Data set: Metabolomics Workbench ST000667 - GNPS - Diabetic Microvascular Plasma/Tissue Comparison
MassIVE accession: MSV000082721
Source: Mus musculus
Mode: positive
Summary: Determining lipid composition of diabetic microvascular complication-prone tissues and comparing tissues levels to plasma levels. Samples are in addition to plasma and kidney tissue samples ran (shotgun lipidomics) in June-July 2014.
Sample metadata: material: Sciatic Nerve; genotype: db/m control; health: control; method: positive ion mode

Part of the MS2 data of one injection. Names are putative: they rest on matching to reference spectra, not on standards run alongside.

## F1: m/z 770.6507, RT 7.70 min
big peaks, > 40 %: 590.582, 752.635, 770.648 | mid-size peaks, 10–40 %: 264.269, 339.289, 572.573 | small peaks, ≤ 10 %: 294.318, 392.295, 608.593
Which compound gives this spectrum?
Fragment formulas: 752.635 C45H86NO7+, 264.269 C18H34N+. Ion C45H88NO8+, likely [M+H]+ of C45H87NO8; structure open. Class: Sphingolipids.

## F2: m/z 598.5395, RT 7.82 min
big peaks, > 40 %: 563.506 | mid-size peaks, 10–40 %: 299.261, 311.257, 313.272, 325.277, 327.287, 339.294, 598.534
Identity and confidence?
Peaks explained: 563.506 C36H67O4+, 313.272 C19H37O3+, 311.257 C19H35O3+. Ion C36H72NO5+, likely [M+NH4]+ of C36H68O5; structure open. Class: Glycerolipids.

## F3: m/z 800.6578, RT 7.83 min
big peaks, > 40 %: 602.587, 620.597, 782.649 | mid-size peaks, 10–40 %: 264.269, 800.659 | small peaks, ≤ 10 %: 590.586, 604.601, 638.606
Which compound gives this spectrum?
Fragments: 782.649 C46H88NO8+, 620.597 C40H78NO3+. Ion formula C46H90NO9+; adduct and structure open. Class: Fatty Acyls.

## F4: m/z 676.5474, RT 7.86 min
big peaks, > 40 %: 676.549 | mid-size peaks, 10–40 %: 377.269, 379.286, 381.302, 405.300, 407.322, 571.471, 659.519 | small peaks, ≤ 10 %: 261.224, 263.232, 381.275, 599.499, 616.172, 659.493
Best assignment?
Fragment formulas: 571.471 C37H63O4+, 405.300 C25H41O4+, 381.302 C23H41O4+, 379.286 C23H39O4+. Ion formula C41H74NO6+; adduct and structure open. Class: Glycerolipids.

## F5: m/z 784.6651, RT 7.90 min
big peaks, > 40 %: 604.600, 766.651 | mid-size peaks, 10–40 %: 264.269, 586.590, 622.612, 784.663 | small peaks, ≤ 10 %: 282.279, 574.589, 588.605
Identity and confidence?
Assigned ions: 766.651 C46H88NO7+, 604.600 C40H78NO2+. Ion formula C46H90NO8+; adduct and structure open. Class: Sphingolipids.

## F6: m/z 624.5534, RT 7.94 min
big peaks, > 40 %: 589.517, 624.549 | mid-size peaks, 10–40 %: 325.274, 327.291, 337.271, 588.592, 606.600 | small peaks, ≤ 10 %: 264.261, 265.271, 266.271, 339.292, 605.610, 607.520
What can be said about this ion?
Fragments: 589.517 C38H69O4+, 327.291 C20H39O3+. diacylglycerol; DG 35:2; C38H70O5; [M+NH4]+.

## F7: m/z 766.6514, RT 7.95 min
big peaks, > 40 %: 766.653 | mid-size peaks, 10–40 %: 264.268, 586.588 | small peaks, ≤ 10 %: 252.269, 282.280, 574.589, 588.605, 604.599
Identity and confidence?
Assigned ions: 604.599 C40H78NO2+, 588.605 C40H78NO+, 574.589 C39H76NO+, 282.280 C18H36NO+, 264.268 C18H34N+, 252.269 C17H34N+. Ion formula C46H88NO7+; adduct and structure open. May be an in-source fragment of F5.

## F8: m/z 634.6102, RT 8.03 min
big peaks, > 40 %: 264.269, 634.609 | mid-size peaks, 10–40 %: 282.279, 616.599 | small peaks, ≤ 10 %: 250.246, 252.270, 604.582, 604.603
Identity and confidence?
Peaks explained: 616.599 C41H78NO2+, 282.279 C18H36NO+, 264.269 C18H34N+, 252.270 C17H34N+. Cer 18:1;O2/23:1, C41H79NO3, [M+H]+; ceramide by its class-specific fragments.

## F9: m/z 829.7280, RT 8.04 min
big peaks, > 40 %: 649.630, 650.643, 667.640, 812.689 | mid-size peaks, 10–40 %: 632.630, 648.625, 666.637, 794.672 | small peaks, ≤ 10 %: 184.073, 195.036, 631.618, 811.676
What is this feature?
No confident match or formula.

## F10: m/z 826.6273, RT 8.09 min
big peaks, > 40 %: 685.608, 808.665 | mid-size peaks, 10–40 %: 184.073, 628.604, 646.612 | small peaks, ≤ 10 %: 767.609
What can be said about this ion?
Fragments: 628.604 C42H78NO2+, 184.073 C5H15NO4P+. Precursor ion composition C47H89NO8P+; no structure assigned.

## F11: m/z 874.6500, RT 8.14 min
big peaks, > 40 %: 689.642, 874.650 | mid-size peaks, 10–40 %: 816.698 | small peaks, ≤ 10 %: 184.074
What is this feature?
Ion formula C48H93NO10P+; adduct and structure open. Class: Glycerophospholipids.

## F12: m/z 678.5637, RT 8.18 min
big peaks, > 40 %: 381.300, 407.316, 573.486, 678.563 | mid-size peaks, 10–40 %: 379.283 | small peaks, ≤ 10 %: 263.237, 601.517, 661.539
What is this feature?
Main product ions: 573.486 C37H65O4+, 407.316 C25H43O4+, 381.300 C23H41O4+, 379.283 C23H39O4+. Ion C41H76NO6+, likely [M+NH4]+ of C41H72O6; structure open. Class: Glycerolipids.

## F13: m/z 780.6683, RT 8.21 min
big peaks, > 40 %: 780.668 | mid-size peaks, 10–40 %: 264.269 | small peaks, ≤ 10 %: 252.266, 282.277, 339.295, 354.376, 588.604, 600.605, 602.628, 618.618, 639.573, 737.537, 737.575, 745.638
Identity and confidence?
Assigned ions: 600.605 C41H78NO+, 264.269 C18H34N+. Ion C47H90NO7+, likely [M+H-H2O]+ of C47H91NO8; structure open.

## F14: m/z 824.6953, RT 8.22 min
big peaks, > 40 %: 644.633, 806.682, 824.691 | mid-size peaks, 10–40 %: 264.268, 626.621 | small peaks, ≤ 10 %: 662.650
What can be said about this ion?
Fragments: 806.682 C49H92NO7+, 644.633 C43H82NO2+, 264.268 C18H34N+. Lipid HexCer 43:2;O2 (C49H93NO8, [M+H]+); chains and positions are not fixed.

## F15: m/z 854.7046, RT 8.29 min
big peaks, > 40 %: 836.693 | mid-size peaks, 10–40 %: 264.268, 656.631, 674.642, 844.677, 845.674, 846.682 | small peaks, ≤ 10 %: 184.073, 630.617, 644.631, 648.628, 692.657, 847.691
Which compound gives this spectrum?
Main product ions: 836.693 C50H94NO8+, 674.642 C44H84NO3+, 656.631 C44H82NO2+, 644.631 C43H82NO2+, 630.617 C42H80NO2+, 264.268 C18H34N+. Ion C50H96NO9+, likely [M+H]+ of C50H95NO9; structure open. Class: Sphingolipids.

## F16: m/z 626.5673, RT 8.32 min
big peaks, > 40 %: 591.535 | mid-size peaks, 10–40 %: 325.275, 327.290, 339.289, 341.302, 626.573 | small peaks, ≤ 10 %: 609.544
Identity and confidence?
Fragments: 591.535 C38H71O4+, 339.289 C21H39O3+. diacylglycerol; DG 35:1; C38H72O5; [M+NH4]+.

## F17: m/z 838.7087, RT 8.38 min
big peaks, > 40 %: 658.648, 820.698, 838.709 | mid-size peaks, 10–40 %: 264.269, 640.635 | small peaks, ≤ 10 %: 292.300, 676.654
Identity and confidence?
Fragments: 820.698 C50H94NO7+, 658.648 C44H84NO2+, 264.269 C18H34N+. Ion C50H96NO8+, likely [M+H]+ of C50H95NO8; structure open. Class: Sphingolipids.

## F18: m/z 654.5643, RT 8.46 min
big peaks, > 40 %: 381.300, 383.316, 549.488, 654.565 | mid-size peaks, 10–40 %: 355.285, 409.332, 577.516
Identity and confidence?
Fragments: 549.488 C35H65O4+, 383.316 C23H43O4+, 381.300 C23H41O4+, 355.285 C21H39O4+. Level 3: TG 36:1 | C39H72O6 | [M+NH4]+.

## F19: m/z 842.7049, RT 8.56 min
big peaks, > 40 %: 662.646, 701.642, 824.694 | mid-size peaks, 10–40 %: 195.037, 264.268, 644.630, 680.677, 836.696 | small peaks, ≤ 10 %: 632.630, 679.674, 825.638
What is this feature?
Fragment formulas: 824.694 C49H94NO8+, 701.642 C46H85O4+, 662.646 C43H84NO3+. Ion C49H96NO9+, likely [M+H]+ of C49H95NO9; structure open. Class: Sphingolipids.

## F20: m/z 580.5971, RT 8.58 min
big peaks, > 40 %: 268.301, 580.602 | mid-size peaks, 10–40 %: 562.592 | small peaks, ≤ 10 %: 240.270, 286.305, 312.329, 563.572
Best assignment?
Assigned ions: 562.592 C38H76NO+, 312.329 C20H42NO+, 268.301 C18H38N+. Ion C38H78NO2+, likely [M+H]+ of C38H77NO2; structure open.
Possible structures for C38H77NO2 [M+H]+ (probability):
N-[(2S,3R)-3-hydroxyoctadecan-2-yl]icosanamide, CCCCCCCCCCCCCCCCCCCC(=O)NC(C)C(O)CCCCCCCCCCCCCCC 29%
N-(1-hydroxyoctadecan-2-yl)icosanamide, CCCCCCCCCCCCCCCCCCCC(=O)NC(CO)CCCCCCCCCCCCCCCC 10%
something else 61%

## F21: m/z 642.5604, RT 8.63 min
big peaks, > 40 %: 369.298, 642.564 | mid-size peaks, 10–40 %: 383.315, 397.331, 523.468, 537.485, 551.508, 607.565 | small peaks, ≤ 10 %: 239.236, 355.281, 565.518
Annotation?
Fragments: 565.518 C36H69O4+, 537.485 C34H65O4+, 397.331 C24H45O4+, 383.315 C23H43O4+, 369.298 C22H41O4+, 239.236 C16H31O+. Ion C38H76NO6+, likely [M+NH4]+ of C38H72O6; structure open. Class: Glycerolipids.

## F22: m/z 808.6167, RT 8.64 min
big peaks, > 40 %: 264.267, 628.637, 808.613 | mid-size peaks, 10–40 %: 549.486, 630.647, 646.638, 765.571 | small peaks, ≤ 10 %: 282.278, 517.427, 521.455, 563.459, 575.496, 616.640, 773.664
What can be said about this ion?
Lipid PE O-40:2 (C45H88NO7P, [M+Na]+); chains and positions are not fixed. This ion alone may not settle the call.

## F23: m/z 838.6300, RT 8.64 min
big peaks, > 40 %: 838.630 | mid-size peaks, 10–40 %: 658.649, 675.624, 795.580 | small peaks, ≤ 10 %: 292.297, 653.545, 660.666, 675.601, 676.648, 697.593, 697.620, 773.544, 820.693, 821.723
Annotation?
Fragment formulas: 697.620 C46H81O4+, 697.593 C42H82O5P+, 660.666 C44H86NO2+, 658.649 C44H84NO2+, 653.545 C36H78O7P+. Fragments are those of a phosphatidylethanolamine. Mass fits PE 43:4, C48H88NO8P, as [M+H]+.

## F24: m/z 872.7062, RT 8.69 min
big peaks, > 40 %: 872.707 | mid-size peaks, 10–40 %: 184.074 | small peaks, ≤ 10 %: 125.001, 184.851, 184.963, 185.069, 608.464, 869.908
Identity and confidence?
Fragment formulas: 608.464 C32H67NO7P+, 184.074 C5H15NO4P+, 125.001 C2H6O4P+. [M+H]+ of PC 42:1, C50H98NO8P (rule-based lipid annotation). Sum composition; the individual chains are not resolved.

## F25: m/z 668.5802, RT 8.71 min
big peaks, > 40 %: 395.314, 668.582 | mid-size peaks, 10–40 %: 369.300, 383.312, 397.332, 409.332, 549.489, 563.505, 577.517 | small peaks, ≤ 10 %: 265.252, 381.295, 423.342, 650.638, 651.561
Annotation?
Peaks explained: 577.517 C37H69O4+, 563.505 C36H67O4+, 549.489 C35H65O4+, 397.332 C24H45O4+, 395.314 C24H43O4+, 369.300 C22H41O4+. Best ion formula, uncertain: C40H78NO6+.

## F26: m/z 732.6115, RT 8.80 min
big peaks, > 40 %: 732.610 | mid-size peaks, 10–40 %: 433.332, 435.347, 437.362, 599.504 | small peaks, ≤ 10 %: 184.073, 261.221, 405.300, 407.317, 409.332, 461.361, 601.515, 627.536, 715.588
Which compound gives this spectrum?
Lipid: TG 42:4 (C45H78O6, [M+NH4]+). Sum composition; the individual chains are not resolved.

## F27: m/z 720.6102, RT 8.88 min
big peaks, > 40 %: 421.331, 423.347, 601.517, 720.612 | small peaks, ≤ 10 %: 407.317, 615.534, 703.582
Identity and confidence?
Level 3: TG 41:3 | C44H78O6 | [M+NH4]+.

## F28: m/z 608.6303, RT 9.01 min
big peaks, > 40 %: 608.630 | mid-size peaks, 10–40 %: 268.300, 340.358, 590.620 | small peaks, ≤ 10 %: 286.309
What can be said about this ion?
Fragment formulas: 590.620 C40H80NO+, 340.358 C22H46NO+, 268.300 C18H38N+. Ion C40H82NO2+, likely [M+H]+ of C40H81NO2; structure open. Class: Fatty Acyls.
Possible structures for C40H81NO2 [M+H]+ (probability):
N-[(2S,3R)-3-hydroxyoctadecan-2-yl]docosanamide, CCCCCCCCCCCCCCCCCCCCCC(=O)NC(C)C(O)CCCCCCCCCCCCCCC 30%
CCCCCCCCCCCCCCCCCCCCCC(=O)NC(CO)CCCCCCCCCCCCCCCC (in silico) 5%
something else 65%

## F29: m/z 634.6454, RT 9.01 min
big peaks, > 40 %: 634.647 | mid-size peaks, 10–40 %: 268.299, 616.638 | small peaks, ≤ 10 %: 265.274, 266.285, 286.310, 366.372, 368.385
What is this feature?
Main product ions: 616.638 C42H82NO+, 268.299 C18H38N+, 266.285 C18H36N+. Ion formula C42H84NO2+; adduct and structure open.

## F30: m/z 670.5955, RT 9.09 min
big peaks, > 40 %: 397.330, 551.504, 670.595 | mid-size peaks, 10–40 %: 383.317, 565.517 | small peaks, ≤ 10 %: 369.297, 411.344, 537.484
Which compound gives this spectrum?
Main product ions: 565.517 C36H69O4+, 551.504 C35H67O4+, 397.330 C24H45O4+, 383.317 C23H43O4+. [M+NH4]+ of TG 37:0, C40H76O6 (rule-based lipid annotation). Only the total of carbons and double bonds is known.

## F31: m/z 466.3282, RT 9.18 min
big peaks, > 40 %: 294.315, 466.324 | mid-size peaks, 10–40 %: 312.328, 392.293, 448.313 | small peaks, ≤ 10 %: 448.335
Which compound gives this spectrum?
Fragment formulas: 312.328 C20H42NO+, 294.315 C20H40N+. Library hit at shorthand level: LPE O-18:1 | C23H48NO6P | [M+H]+. (ether lysophosphatidylethanolamine)

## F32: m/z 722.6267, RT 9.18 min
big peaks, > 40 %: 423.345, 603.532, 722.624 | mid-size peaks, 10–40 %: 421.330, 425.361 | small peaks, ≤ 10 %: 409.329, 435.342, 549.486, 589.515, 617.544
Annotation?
Peaks explained: 603.532 C39H71O4+, 423.345 C26H47O4+. [M+NH4]+ of TG 41:2, C44H80O6 (rule-based lipid annotation).

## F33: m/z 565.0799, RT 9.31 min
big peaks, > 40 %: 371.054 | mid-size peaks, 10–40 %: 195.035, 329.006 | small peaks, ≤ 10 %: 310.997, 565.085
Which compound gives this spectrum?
Not annotated.
